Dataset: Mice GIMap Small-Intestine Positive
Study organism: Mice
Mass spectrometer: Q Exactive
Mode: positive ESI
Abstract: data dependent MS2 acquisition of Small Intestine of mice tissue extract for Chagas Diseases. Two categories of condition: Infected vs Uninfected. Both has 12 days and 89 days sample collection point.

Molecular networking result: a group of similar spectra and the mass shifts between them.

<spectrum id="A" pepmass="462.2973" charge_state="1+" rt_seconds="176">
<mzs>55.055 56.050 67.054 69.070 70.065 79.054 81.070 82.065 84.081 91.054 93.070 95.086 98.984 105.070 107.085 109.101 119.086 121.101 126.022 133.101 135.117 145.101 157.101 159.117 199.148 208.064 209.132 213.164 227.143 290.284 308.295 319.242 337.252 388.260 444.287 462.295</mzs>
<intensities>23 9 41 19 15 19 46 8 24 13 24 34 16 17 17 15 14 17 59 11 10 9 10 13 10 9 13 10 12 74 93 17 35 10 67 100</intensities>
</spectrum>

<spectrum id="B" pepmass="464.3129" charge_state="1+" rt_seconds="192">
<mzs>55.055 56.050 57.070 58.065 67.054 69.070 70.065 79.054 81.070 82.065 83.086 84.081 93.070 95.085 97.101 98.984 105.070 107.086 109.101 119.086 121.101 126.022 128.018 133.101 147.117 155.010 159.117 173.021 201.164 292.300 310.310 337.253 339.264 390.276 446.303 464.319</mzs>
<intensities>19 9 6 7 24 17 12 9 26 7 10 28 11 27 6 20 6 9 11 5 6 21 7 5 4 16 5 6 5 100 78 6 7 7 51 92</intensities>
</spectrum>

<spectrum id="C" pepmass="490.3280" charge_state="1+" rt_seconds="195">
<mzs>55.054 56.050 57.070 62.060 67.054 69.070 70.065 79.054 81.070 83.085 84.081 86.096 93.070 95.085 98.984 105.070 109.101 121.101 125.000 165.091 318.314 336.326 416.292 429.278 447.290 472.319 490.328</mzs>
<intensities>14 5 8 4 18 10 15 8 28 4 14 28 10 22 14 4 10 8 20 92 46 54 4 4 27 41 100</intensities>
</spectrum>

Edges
B vs A: delta m/z 2.016, +H2
C vs B: delta m/z 26.015, +C2H2

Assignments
B: C23H46NO6P, [M+H]+: LPE O-18:2 or an isomer (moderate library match).
A: analog of B with -H2: C23H44NO6P as [M+H]+ (level 3). Probably two fewer hydrogens (one more ring or double bond); the site is not known.
C: B +C2H2, so C25H48NO6P as [M+H]+; structure inferred from the neighbour only. Probably C2H2 more (two carbons and a double bond); the site is not known.
